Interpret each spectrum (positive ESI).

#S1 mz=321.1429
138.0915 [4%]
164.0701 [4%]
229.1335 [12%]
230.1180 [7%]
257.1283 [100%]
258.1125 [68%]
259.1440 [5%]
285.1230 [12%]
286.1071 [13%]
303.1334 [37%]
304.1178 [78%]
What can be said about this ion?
Main product ions: 304.1178 C16H18NO5+, 303.1334 C16H19N2O4+, 258.1125 C15H16NO3+, 257.1283 C15H17N2O2+. Ion formula C16H21N2O5+; adduct and structure open. Estimated probability 1.00. Elutes at 176 s.

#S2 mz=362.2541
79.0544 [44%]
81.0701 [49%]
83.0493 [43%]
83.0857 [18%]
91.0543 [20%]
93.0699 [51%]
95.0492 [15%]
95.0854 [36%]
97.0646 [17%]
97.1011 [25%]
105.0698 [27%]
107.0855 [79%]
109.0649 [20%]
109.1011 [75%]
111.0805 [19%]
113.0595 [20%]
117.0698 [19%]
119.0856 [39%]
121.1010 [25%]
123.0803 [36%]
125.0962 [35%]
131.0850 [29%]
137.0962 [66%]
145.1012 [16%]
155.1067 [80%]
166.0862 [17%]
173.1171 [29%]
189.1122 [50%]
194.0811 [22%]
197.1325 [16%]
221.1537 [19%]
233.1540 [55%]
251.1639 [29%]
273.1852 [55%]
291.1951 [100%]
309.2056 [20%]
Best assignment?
Peaks explained: 291.1951 C18H27O3+, 155.1067 C9H15O2+, 109.1011 C8H13+, 107.0855 C8H11+. Ion formula C18H36NO6+; adduct and structure open. Class: Fatty Acyls. Estimated probability 1.00. Elutes at 185 s.

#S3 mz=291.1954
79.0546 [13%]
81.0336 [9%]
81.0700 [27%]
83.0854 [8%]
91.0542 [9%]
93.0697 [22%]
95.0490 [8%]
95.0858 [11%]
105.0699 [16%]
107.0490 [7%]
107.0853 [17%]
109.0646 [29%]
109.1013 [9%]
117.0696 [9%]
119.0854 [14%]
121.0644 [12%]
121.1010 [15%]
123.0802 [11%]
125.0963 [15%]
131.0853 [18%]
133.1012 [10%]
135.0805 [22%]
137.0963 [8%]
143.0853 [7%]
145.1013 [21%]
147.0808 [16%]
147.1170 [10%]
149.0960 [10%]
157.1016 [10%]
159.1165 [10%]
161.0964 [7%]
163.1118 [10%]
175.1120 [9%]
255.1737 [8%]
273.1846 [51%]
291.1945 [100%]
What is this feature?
Assigned ions: 273.1846 C18H25O2+, 109.0646 C7H9O+, 93.0697 C7H9+, 81.0700 C6H9+. Ion formula C18H27O3+; adduct and structure open. Estimated probability 1.00. Elutes at 186 s.

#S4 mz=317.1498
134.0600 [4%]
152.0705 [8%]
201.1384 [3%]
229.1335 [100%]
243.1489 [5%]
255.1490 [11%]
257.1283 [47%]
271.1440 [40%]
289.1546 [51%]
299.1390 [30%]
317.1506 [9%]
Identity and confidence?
Assigned ions: 289.1546 C16H21N2O3+, 271.1440 C16H19N2O2+, 257.1283 C15H17N2O2+, 229.1335 C14H17N2O+. Likely formula C17H20N2O4 ([M+H]+, ion C17H21N2O4+). Class: Tetrapyrroles and derivatives. Estimated probability 0.86. Elutes at 192 s.
Ranked candidates for C17H20N2O4 [M+H]+: CCC1=C(C)C(=O)NC1=Cc1[nH]c(C=O)c(CCC(=O)O)c1C (in silico) 11%; CCC1=C(C)C(=Cc2[nH]c(C=O)c(CCC(=O)O)c2C)NC1=O (in silico) 5%; something else 84%

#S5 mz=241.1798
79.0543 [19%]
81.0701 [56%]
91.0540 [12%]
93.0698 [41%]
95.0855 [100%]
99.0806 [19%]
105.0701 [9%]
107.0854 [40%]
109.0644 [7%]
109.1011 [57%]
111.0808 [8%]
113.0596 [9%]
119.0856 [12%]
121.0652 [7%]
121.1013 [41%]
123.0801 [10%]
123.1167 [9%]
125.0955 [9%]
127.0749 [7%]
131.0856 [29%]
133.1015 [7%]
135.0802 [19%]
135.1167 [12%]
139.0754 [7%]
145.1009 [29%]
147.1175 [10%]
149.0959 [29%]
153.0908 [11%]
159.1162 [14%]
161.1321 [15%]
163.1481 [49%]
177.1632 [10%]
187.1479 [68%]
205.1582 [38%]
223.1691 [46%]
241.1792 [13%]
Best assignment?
Assigned ions: 187.1479 C14H19+, 95.0855 C7H11+. Ion formula C14H25O3+; adduct and structure open. Estimated probability 1.00. Elutes at 197 s.

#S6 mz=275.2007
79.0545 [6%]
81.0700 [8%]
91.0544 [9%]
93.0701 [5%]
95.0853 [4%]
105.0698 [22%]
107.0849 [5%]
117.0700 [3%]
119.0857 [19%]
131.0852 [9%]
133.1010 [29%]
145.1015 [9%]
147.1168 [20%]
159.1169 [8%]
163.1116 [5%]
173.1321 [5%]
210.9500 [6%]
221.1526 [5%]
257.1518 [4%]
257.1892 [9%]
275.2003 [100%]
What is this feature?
Fragments: 147.1168 C11H15+, 133.1010 C10H13+, 119.0857 C9H11+, 105.0698 C8H9+. Ion formula C18H27O2+; adduct and structure open. Class: Fatty Acyls. Estimated probability 1.00. Elutes at 199 s.

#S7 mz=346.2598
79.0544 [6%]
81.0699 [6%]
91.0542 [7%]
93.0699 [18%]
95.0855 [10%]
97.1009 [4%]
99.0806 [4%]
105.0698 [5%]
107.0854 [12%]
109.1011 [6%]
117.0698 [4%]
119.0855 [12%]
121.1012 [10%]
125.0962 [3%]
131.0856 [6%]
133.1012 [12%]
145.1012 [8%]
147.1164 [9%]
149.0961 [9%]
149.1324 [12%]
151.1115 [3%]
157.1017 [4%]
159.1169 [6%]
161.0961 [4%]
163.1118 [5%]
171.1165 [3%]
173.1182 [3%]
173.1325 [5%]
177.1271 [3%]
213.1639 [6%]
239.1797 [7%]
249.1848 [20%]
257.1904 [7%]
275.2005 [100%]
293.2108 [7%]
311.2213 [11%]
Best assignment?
Assigned ions: 275.2005 C18H27O2+, 249.1848 C16H25O2+, 93.0699 C7H9+. Likely formula C18H32O5 ([M+NH4]+, ion C18H36NO5+). Class: Fatty Acyls. Estimated probability 0.90. Elutes at 199 s.

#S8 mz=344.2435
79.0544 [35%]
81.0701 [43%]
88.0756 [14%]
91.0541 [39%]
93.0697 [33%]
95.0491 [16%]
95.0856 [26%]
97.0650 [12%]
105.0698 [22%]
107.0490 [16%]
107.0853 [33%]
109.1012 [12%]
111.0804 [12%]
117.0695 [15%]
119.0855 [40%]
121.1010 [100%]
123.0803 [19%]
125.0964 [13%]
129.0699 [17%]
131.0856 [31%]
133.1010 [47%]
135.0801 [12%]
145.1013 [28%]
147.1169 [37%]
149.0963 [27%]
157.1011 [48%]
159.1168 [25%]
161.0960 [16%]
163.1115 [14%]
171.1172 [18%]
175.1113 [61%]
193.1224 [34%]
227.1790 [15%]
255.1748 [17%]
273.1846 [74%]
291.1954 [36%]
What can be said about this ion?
Likely formula C18H30O5 ([M+NH4]+, ion C18H34NO5+). Estimated probability 0.93. Elutes at 202 s.

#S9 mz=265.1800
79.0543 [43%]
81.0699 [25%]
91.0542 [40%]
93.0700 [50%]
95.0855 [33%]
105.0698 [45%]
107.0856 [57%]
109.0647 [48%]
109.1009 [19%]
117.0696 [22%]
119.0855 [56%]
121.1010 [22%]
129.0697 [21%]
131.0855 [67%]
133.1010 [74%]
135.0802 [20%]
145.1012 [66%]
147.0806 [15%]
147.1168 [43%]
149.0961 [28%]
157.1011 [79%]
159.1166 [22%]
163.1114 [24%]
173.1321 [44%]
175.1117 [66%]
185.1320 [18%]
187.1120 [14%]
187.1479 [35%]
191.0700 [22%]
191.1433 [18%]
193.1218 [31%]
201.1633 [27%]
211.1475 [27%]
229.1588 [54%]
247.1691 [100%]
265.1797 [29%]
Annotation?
Main product ions: 247.1691 C16H23O2+, 145.1012 C11H13+, 133.1010 C10H13+, 131.0855 C10H11+. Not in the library, but it fragments like Verrucarol (CC1=CC2OC3CC(O)C(C)(C2(CO)CC1)C31CO1) offset by -1.9793 = +CH2 -O. Formula C16H24O3, [M+H]+. The link is tentative. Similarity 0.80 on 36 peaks. Elutes at 204 s.

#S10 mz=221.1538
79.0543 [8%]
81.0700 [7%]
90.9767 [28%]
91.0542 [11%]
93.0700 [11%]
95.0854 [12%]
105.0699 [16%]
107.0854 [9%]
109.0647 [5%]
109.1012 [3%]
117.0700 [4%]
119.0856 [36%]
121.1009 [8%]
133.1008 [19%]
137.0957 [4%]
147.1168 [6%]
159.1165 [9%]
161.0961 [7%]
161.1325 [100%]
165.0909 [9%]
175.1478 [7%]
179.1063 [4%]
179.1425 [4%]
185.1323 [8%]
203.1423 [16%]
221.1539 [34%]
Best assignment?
Fragment formulas: 203.1423 C14H19O+, 161.1325 C12H17+, 133.1008 C10H13+, 119.0856 C9H11+. Ion formula C14H21O2+; adduct and structure open. Estimated probability 1.00. Elutes at 207 s.

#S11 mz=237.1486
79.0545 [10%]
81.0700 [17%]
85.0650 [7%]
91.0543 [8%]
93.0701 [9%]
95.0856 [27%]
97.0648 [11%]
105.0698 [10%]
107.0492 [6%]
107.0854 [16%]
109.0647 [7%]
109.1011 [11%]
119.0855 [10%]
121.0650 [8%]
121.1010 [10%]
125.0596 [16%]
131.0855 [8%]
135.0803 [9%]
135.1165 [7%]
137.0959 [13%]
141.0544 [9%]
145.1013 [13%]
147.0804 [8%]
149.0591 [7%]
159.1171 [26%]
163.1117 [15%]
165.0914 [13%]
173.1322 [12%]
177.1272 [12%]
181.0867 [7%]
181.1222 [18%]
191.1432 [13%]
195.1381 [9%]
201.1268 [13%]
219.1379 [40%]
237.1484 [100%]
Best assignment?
Assigned ions: 219.1379 C14H19O2+, 181.1222 C11H17O2+, 159.1171 C12H15+, 95.0856 C7H11+. Ion formula C14H21O3+; adduct and structure open. Estimated probability 1.00. Elutes at 208 s.

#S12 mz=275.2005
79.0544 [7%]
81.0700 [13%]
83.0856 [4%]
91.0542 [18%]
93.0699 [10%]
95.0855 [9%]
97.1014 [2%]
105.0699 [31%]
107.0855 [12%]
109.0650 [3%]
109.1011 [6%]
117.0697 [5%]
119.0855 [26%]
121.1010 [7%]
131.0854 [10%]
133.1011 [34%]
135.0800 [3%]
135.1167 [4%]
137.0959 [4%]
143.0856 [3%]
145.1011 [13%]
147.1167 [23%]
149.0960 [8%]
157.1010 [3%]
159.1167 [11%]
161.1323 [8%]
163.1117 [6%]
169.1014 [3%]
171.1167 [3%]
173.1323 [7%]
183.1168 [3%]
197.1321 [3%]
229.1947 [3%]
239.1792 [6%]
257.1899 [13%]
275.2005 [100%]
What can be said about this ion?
Fragments: 133.1011 C10H13+, 105.0699 C8H9+. Ion formula C18H27O2+; adduct and structure open. Class: Fatty Acyls. Possibly formed in the source. Estimated probability 1.00. Elutes at 208 s.

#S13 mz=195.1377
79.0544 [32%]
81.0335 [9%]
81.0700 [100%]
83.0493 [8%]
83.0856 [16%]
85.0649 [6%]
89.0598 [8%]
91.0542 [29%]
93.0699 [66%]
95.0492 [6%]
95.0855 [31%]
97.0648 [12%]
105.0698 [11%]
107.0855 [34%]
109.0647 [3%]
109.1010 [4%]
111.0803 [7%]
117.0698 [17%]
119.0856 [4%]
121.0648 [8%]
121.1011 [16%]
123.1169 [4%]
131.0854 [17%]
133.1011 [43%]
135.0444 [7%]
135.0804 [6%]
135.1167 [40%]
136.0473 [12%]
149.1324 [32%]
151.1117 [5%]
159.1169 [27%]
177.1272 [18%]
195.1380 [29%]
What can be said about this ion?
Assigned ions: 135.1167 C10H15+, 133.1011 C10H13+, 107.0855 C8H11+, 93.0699 C7H9+, 81.0700 C6H9+, 79.0544 C6H7+. Ion formula C12H19O2+; adduct and structure open. Estimated probability 1.00. Elutes at 209 s.

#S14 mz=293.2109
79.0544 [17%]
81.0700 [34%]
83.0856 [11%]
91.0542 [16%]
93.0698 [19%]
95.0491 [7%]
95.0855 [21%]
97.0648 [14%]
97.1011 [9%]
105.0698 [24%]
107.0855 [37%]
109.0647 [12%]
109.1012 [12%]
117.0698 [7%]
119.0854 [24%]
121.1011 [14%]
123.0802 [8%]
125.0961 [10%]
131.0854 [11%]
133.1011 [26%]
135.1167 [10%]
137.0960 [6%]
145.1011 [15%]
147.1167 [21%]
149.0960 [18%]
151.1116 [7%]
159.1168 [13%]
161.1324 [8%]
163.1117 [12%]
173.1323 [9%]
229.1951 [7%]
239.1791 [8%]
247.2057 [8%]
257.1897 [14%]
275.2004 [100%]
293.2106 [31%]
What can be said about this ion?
Assigned ions: 275.2004 C18H27O2+, 133.1011 C10H13+, 107.0855 C8H11+, 81.0700 C6H9+. Ion formula C18H29O3+; adduct and structure open. Class: Fatty Acyls. Estimated probability 1.00. Elutes at 209 s.

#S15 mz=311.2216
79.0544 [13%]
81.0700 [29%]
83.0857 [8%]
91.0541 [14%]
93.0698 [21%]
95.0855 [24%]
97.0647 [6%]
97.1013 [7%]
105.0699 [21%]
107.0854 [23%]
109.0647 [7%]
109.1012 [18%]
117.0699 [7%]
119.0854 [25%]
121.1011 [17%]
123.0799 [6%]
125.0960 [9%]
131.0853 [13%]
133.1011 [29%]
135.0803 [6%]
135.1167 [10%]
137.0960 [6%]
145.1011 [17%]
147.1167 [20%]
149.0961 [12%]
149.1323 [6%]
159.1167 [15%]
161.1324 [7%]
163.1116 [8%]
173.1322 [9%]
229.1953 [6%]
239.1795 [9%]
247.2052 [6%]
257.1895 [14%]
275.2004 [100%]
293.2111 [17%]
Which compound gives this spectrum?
Assigned ions: 275.2004 C18H27O2+, 81.0700 C6H9+. Ion formula C18H31O4+; adduct and structure open. Class: Fatty Acyls. Estimated probability 1.00. Elutes at 209 s.

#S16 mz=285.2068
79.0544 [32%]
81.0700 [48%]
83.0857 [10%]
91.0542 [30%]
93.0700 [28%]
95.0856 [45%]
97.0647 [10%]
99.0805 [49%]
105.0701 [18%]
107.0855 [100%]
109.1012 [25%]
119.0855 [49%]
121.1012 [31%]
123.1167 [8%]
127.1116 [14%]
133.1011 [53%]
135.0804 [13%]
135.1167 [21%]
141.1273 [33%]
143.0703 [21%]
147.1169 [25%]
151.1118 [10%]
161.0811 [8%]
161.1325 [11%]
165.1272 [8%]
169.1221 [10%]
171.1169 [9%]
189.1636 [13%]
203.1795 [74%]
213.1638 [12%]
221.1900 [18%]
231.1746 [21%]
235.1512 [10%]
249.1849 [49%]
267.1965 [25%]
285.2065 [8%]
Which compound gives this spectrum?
Fragment formulas: 203.1795 C15H23+, 133.1011 C10H13+, 107.0855 C8H11+. Likely formula C16H28O4 ([M+H]+, ion C16H29O4+). Estimated probability 0.80. Elutes at 210 s.

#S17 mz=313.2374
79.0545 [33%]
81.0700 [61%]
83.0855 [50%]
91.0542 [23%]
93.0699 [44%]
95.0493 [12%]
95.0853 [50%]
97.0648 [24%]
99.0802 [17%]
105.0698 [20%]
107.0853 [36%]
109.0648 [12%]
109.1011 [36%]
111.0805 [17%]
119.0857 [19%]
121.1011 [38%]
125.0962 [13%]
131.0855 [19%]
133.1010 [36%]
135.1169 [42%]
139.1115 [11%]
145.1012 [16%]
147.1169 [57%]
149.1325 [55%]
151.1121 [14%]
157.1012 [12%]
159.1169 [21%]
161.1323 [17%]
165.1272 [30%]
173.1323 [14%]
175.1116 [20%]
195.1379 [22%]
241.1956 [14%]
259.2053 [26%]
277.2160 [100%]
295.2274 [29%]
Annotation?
Peaks explained: 277.2160 C18H29O2+, 147.1169 C11H15+, 81.0700 C6H9+. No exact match. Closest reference: FA 18:2;O3 ([M+H-H2O]+ 311.2217), shifted by +2.0157 (+H2). That gives C18H33O4+. Probably two more hydrogens (a reduced form); the site is not known. The link is tentative. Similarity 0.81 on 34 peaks. Elutes at 210 s.

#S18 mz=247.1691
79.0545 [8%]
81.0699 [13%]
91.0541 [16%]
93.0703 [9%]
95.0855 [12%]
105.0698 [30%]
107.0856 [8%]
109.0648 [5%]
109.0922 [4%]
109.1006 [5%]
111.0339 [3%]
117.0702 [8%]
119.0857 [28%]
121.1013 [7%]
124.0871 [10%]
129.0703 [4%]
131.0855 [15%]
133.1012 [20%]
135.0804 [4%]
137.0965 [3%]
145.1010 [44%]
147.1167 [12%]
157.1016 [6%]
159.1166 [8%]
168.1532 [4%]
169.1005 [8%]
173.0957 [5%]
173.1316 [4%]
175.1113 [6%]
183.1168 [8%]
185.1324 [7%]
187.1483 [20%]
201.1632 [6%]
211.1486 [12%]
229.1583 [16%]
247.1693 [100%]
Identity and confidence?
Peaks explained: 145.1010 C11H13+, 119.0857 C9H11+, 105.0698 C8H9+. Ion formula C16H23O2+; adduct and structure open. Estimated probability 1.00. Elutes at 211 s.

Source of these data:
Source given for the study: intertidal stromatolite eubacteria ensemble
Acquired on: Q Exactive
Preparation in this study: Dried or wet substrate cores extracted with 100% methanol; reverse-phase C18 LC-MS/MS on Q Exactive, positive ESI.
Material: stromatolite substrate core
Core depth: bottom
Setting: Lower of pool
Method: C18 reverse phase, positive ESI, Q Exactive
Extract: methanol (100%)
Time: day 2
Dataset: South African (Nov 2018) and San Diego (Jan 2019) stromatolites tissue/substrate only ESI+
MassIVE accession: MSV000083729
